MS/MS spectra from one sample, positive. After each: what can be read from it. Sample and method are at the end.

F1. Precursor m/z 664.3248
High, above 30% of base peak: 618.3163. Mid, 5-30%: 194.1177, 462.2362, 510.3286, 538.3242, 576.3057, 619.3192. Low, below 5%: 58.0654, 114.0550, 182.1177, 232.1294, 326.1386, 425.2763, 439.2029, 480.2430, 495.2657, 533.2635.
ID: Not annotated. Retention time: 313 s.

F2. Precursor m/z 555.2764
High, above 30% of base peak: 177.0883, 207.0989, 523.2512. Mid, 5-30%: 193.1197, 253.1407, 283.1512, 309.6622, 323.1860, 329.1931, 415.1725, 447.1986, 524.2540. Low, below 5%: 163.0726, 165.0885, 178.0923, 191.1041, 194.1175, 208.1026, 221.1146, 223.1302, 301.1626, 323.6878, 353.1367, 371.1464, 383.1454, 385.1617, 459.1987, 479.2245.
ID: Unknown. Retention time: 313 s.

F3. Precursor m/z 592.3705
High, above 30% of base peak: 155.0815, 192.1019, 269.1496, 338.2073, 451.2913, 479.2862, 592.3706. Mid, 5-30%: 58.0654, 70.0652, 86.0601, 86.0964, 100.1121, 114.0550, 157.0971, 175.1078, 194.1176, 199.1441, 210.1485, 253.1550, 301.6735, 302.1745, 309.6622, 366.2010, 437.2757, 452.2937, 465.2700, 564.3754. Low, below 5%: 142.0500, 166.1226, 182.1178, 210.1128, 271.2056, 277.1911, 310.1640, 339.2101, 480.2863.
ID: The ion is C30H50N5O7+. Confidence 0.97. Retention time: 313 s.
Peaks: 592.3706: C30H50N5O7+ precursor | 564.3754: C29H50N5O6+ (loss of CO) | 480.2863: C28H38N3O4+ | 479.2862: C24H39N4O6+ | 465.2700: C23H37N4O6+ | 451.2913: C23H39N4O5+ | 437.2757: C22H37N4O5+ | 366.2010: C18H28N3O5+ | 338.2073: C17H28N3O4+ | 310.1640: C16H24NO5+ | 302.1745: C18H24NO3+ | 277.1911: C16H25N2O2+ | 271.2056: C19H27O+ | 269.1496: C13H21N2O4+ | 253.1550: C13H21N2O3+ | 210.1485: C12H20NO2+ | 210.1128: C11H16NO3+ | 199.1441: C10H19N2O2+ | 194.1176: C11H16NO2+ | 192.1019: C11H14NO2+ | 182.1178: C10H16NO2+ | 175.1078: C7H15N2O3+ | 166.1226: C10H16NO+ | 157.0971: C7H13N2O2+ | 155.0815: C7H11N2O2+ | 142.0500: C6H8NO3+ | 114.0550: C5H8NO2+ | 100.1121: C6H14N+ | 86.0964: C5H12N+ | 86.0601: C4H8NO+ | 70.0652: C4H8N+ | 58.0654: C3H8N+

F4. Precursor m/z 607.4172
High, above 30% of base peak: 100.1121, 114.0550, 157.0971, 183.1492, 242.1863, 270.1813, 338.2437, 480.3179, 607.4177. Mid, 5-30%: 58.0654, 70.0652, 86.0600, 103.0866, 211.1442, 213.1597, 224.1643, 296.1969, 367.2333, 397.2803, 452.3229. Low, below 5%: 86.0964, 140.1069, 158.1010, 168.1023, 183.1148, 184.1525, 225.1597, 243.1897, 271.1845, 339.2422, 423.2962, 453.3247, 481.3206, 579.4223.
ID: Likely formula C31H54N6O6 ([M+H]+, ion C31H55N6O6+). Confidence 0.99. Retention time: 315 s.
Peaks: 607.4177: C31H55N6O6+ precursor | 480.3179: C24H42N5O5+ | 452.3229: C23H42N5O4+ | 423.2962: C22H39N4O4+ | 397.2803: C20H37N4O4+ | 367.2333: C18H31N4O4+ | 339.2422: C22H31N2O+ | 338.2437: C18H32N3O3+ | 296.1969: C15H26N3O3+ | 270.1813: C13H24N3O3+ | 242.1863: C12H24N3O2+ | 224.1643: C13H22NO2+ | 213.1597: C11H21N2O2+ | 211.1442: C11H19N2O2+ | 183.1492: C10H19N2O+ | 157.0971: C7H13N2O2+ | 114.0550: C5H8NO2+ | 103.0866: C4H11N2O+ | 100.1121: C6H14N+ | 86.0964: C5H12N+ | 86.0600: C4H8NO+ | 70.0652: C4H8N+ | 58.0654: C3H8N+

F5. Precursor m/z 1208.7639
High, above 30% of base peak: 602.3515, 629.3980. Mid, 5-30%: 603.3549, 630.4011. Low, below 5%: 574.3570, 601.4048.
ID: Unknown. Retention time: 315 s.

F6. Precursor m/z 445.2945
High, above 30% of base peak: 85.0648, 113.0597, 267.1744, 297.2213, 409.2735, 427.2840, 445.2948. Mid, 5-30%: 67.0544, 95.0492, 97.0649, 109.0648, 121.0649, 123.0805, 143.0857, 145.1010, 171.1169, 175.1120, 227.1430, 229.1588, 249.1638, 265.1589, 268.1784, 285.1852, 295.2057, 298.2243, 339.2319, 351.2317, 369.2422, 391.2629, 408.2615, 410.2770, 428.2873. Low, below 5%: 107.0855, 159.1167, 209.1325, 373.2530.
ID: The ion is C27H41O5+. Confidence 1.00. Retention time: 316 s.
Peaks: 445.2948: C27H41O5+ precursor | 427.2840: C27H39O4+ (loss of H2O) | 409.2735: C27H37O3+ (loss of 2 H2O) | 391.2629: C27H35O2+ (loss of 3 H2O) | 373.2530: C27H33O+ (loss of H8O4) | 369.2422: C24H33O3+ (loss of C3H8O2) | 351.2317: C24H31O2+ (loss of C3H10O3) | 339.2319: C23H31O2+ | 297.2213: C21H29O+ | 295.2057: C21H27O+ | 285.1852: C19H25O2+ | 267.1744: C19H23O+ | 229.1588: C16H21O+ | 227.1430: C16H19O+ | 209.1325: C16H17+ | 175.1120: C12H15O+ | 171.1169: C13H15+ | 159.1167: C12H15+ | 145.1010: C11H13+ | 143.0857: C11H11+ | 123.0805: C8H11O+ | 121.0649: C8H9O+ | 113.0597: C6H9O2+ | 109.0648: C7H9O+ | 107.0855: C8H11+ | 97.0649: C6H9O+ | 95.0492: C6H7O+ | 85.0648: C5H9O+ | 67.0544: C5H7+

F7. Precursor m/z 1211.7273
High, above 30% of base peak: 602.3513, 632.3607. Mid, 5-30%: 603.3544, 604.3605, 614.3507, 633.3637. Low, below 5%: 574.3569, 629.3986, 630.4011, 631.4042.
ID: No confident match or formula. Retention time: 317 s.

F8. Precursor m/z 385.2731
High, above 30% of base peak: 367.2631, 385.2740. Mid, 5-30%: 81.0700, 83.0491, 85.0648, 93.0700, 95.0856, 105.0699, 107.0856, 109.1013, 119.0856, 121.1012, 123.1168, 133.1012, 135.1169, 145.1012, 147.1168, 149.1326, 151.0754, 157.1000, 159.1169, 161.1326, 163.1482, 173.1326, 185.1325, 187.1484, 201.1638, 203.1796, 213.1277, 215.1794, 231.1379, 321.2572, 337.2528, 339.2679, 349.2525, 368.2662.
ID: The ion is C25H37O3+. Confidence 1.00. Retention time: 317 s.
Peaks: 385.2740: C25H37O3+ precursor | 367.2631: C25H35O2+ (loss of H2O) | 349.2525: C25H33O+ (loss of 2 H2O) | 339.2679: C24H35O+ (loss of CH2O2) | 337.2528: C24H33O+ (loss of CH4O2) | 321.2572: C24H33+ (loss of CH2O2 + H2O) | 231.1379: C15H19O2+ | 215.1794: C16H23+ | 213.1277: C15H17O+ | 203.1796: C15H23+ | 201.1638: C15H21+ | 187.1484: C14H19+ | 185.1325: C14H17+ | 173.1326: C13H17+ | 163.1482: C12H19+ | 161.1326: C12H17+ | 159.1169: C12H15+ | 151.0754: C9H11O2+ | 149.1326: C11H17+ | 147.1168: C11H15+ | 145.1012: C11H13+ | 135.1169: C10H15+ | 133.1012: C10H13+ | 123.1168: C9H15+ | 121.1012: C9H13+ | 119.0856: C9H11+ | 109.1013: C8H13+ | 107.0856: C8H11+ | 105.0699: C8H9+ | 95.0856: C7H11+ | 93.0700: C7H9+ | 85.0648: C5H9O+ | 83.0491: C5H7O+ | 81.0700: C6H9+

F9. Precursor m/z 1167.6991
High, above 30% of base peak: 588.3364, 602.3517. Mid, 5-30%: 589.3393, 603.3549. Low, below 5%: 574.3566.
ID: No annotation. Retention time: 317 s.

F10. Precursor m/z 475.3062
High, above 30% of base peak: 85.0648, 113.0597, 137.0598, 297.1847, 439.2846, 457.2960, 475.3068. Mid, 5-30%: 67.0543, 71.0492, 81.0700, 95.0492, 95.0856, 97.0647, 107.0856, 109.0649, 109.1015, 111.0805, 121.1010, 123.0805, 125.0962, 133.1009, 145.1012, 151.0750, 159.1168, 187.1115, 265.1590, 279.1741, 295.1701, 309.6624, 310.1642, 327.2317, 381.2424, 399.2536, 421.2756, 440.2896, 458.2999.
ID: The ion is C28H43O6+. Confidence 0.99. Retention time: 319 s.
Peaks: 475.3068: C28H43O6+ precursor | 457.2960: C28H41O5+ (loss of H2O) | 439.2846: C28H39O4+ (loss of 2 H2O) | 399.2536: C25H35O4+ (loss of C3H8O2) | 381.2424: C25H33O3+ (loss of C3H10O3) | 327.2317: C22H31O2+ | 297.1847: C20H25O2+ | 187.1115: C13H15O+ | 159.1168: C12H15+ | 151.0750: C9H11O2+ | 145.1012: C11H13+ | 137.0598: C8H9O2+ | 133.1009: C10H13+ | 125.0962: C8H13O+ | 123.0805: C8H11O+ | 121.1010: C9H13+ | 113.0597: C6H9O2+ | 111.0805: C7H11O+ | 109.1015: C8H13+ | 109.0649: C7H9O+ | 107.0856: C8H11+ | 97.0647: C6H9O+ | 95.0856: C7H11+ | 95.0492: C6H7O+ | 85.0648: C5H9O+ | 81.0700: C6H9+ | 71.0492: C4H7O+ | 67.0543: C5H7+

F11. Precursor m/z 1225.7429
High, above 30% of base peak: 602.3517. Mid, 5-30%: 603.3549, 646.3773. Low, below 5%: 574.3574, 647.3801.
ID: Not annotated. Retention time: 319 s.

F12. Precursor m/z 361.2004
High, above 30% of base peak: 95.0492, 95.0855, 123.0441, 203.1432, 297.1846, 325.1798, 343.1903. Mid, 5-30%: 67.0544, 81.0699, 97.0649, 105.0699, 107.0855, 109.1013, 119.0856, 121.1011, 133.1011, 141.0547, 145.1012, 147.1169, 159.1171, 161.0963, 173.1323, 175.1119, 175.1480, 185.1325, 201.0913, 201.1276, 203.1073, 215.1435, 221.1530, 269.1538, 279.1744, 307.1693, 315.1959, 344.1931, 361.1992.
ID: The ion is C21H29O5+. Confidence 1.00. Retention time: 319 s.
Peaks: 361.1992: C21H29O5+ precursor | 343.1903: C21H27O4+ (loss of H2O) | 325.1798: C21H25O3+ (loss of 2 H2O) | 315.1959: C20H27O3+ (loss of CH2O2) | 307.1693: C21H23O2+ (loss of 3 H2O) | 297.1846: C20H25O2+ (loss of CH2O2 + H2O) | 279.1744: C20H23O+ (loss of CH6O4) | 269.1538: C18H21O2+ (loss of C3H8O3) | 221.1530: C14H21O2+ | 215.1435: C15H19O+ | 203.1432: C14H19O+ | 203.1073: C13H15O2+ | 201.1276: C14H17O+ | 201.0913: C13H13O2+ | 185.1325: C14H17+ | 175.1480: C13H19+ | 175.1119: C12H15O+ | 173.1323: C13H17+ | 161.0963: C11H13O+ | 159.1171: C12H15+ | 147.1169: C11H15+ | 145.1012: C11H13+ | 141.0547: C7H9O3+ | 133.1011: C10H13+ | 123.0441: C7H7O2+ | 121.1011: C9H13+ | 119.0856: C9H11+ | 109.1013: C8H13+ | 107.0855: C8H11+ | 105.0699: C8H9+ | 97.0649: C6H9O+ | 95.0855: C7H11+ | 95.0492: C6H7O+ | 81.0699: C6H9+ | 67.0544: C5H7+

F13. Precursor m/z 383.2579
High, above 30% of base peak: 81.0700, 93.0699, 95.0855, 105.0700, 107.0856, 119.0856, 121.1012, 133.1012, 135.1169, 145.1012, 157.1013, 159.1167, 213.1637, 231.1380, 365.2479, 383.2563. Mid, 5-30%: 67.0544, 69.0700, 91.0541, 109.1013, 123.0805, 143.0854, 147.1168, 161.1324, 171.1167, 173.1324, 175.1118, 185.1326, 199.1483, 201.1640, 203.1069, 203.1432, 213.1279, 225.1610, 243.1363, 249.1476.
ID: The ion is C25H35O3+. Confidence 1.00. Retention time: 320 s.
Peaks: 383.2563: C25H35O3+ precursor | 365.2479: C25H33O2+ (loss of H2O) | 249.1476: C15H21O3+ | 231.1380: C15H19O2+ | 213.1637: C16H21+ | 213.1279: C15H17O+ | 203.1432: C14H19O+ | 203.1069: C13H15O2+ | 201.1640: C15H21+ | 199.1483: C15H19+ | 185.1326: C14H17+ | 175.1118: C12H15O+ | 173.1324: C13H17+ | 171.1167: C13H15+ | 161.1324: C12H17+ | 159.1167: C12H15+ | 157.1013: C12H13+ | 147.1168: C11H15+ | 145.1012: C11H13+ | 143.0854: C11H11+ | 135.1169: C10H15+ | 133.1012: C10H13+ | 123.0805: C8H11O+ | 121.1012: C9H13+ | 119.0856: C9H11+ | 109.1013: C8H13+ | 107.0856: C8H11+ | 105.0700: C8H9+ | 95.0855: C7H11+ | 93.0699: C7H9+ | 91.0541: C7H7+ | 81.0700: C6H9+ | 69.0700: C5H9+ | 67.0544: C5H7+

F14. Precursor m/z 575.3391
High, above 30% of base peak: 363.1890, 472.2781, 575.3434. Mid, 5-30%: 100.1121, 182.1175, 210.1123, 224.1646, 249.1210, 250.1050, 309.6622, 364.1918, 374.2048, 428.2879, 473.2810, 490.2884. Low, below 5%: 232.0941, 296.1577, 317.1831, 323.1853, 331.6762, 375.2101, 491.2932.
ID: Not annotated. Retention time: 321 s.

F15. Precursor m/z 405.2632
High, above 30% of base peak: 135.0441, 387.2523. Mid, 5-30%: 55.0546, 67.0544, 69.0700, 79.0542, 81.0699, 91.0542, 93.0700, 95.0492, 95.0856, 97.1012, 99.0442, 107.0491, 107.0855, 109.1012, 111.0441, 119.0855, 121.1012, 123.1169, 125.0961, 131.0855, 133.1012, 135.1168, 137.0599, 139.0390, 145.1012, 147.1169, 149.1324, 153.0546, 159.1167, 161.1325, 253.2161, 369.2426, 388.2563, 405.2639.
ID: The ion is C24H37O5+. This ion alone may not settle the call. Confidence 0.98. Retention time: 321 s.
Peaks: 405.2639: C24H37O5+ precursor | 387.2523: C24H35O4+ (loss of H2O) | 369.2426: C24H33O3+ (loss of 2 H2O) | 253.2161: C16H29O2+ | 161.1325: C12H17+ | 159.1167: C12H15+ | 153.0546: C8H9O3+ | 149.1324: C11H17+ | 147.1169: C11H15+ | 145.1012: C11H13+ | 139.0390: C7H7O3+ | 137.0599: C8H9O2+ | 135.1168: C10H15+ | 135.0441: C8H7O2+ | 133.1012: C10H13+ | 131.0855: C10H11+ | 125.0961: C8H13O+ | 123.1169: C9H15+ | 121.1012: C9H13+ | 119.0855: C9H11+ | 111.0441: C6H7O2+ | 109.1012: C8H13+ | 107.0855: C8H11+ | 107.0491: C7H7O+ | 99.0442: C5H7O2+ | 97.1012: C7H13+ | 95.0856: C7H11+ | 95.0492: C6H7O+ | 93.0700: C7H9+ | 91.0542: C7H7+ | 81.0699: C6H9+ | 79.0542: C6H7+ | 69.0700: C5H9+ | 67.0544: C5H7+ | 55.0546: C4H7+

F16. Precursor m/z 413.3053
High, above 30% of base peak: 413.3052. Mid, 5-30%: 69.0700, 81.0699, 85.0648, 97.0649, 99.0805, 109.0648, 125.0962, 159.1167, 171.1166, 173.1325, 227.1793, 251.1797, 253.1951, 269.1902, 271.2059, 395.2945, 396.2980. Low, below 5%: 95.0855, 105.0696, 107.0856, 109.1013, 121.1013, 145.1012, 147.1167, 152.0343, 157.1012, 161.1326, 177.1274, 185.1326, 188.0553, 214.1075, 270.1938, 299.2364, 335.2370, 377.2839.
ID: The ion is C27H41O3+. Likely class: Steroids and steroid derivatives. Confidence 1.00. Retention time: 321 s.
Peaks: 413.3052: C27H41O3+ precursor | 395.2945: C27H39O2+ (loss of H2O) | 377.2839: C27H37O+ (loss of 2 H2O) | 335.2370: C24H31O+ (loss of C3H10O2) | 299.2364: C21H31O+ | 271.2059: C19H27O+ | 269.1902: C19H25O+ | 253.1951: C19H25+ | 251.1797: C19H23+ | 227.1793: C17H23+ | 185.1326: C14H17+ | 177.1274: C12H17O+ | 173.1325: C13H17+ | 171.1166: C13H15+ | 161.1326: C12H17+ | 159.1167: C12H15+ | 157.1012: C12H13+ | 147.1167: C11H15+ | 145.1012: C11H13+ | 125.0962: C8H13O+ | 121.1013: C9H13+ | 109.1013: C8H13+ | 109.0648: C7H9O+ | 107.0856: C8H11+ | 105.0696: C8H9+ | 99.0805: C6H11O+ | 97.0649: C6H9O+ | 95.0855: C7H11+ | 85.0648: C5H9O+ | 81.0699: C6H9+ | 69.0700: C5H9+

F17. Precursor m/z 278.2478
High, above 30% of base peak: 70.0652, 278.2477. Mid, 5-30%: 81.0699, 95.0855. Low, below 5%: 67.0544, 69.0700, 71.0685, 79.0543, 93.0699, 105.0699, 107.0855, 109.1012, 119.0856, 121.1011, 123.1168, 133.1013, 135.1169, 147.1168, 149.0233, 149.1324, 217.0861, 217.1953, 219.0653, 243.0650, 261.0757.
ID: Likely formula C18H31NO ([M+H]+, ion C18H32NO+). Confidence 0.82. Retention time: 322 s.
Peaks: 278.2477: C18H32NO+ precursor | 109.1012: C8H13+ | 107.0855: C8H11+ | 95.0855: C7H11+ | 93.0699: C7H9+ | 81.0699: C6H9+ | 70.0652: C4H8N+ | 67.0544: C5H7+

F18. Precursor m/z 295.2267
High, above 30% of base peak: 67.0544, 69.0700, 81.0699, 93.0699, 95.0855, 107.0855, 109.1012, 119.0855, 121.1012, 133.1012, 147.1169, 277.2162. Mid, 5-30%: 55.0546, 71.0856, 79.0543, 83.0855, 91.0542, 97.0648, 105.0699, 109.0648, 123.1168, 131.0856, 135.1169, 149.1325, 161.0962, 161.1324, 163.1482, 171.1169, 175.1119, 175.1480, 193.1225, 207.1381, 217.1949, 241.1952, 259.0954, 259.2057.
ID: The ion is C18H31O3+. Confidence 1.00. Retention time: 323 s.
Peaks: 277.2162: C18H29O2+ (loss of H2O) | 259.2057: C18H27O+ (loss of 2 H2O) | 241.1952: C18H25+ (loss of 3 H2O) | 217.1949: C16H25+ (loss of C2H6O3) | 207.1381: C13H19O2+ (loss of C5H12O) | 193.1225: C12H17O2+ | 175.1480: C13H19+ | 163.1482: C12H19+ | 161.1324: C12H17+ | 161.0962: C11H13O+ | 149.1325: C11H17+ | 147.1169: C11H15+ | 135.1169: C10H15+ | 133.1012: C10H13+ | 131.0856: C10H11+ | 123.1168: C9H15+ | 121.1012: C9H13+ | 119.0855: C9H11+ | 109.1012: C8H13+ | 109.0648: C7H9O+ | 107.0855: C8H11+ | 105.0699: C8H9+ | 97.0648: C6H9O+ | 95.0855: C7H11+ | 93.0699: C7H9+ | 91.0542: C7H7+ | 83.0855: C6H11+ | 81.0699: C6H9+ | 79.0543: C6H7+ | 71.0856: C5H11+ | 69.0700: C5H9+ | 67.0544: C5H7+ | 55.0546: C4H7+

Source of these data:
Species: Alternaria
MS platform: Q Exactive
Material: fungal culture extract
Time: 3 weeks
Method: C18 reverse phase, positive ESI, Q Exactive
Extract: ethyl acetate
Study: Chemical and Genetic Fungal Diversity
Tags: LCMS, ALTERNARIA
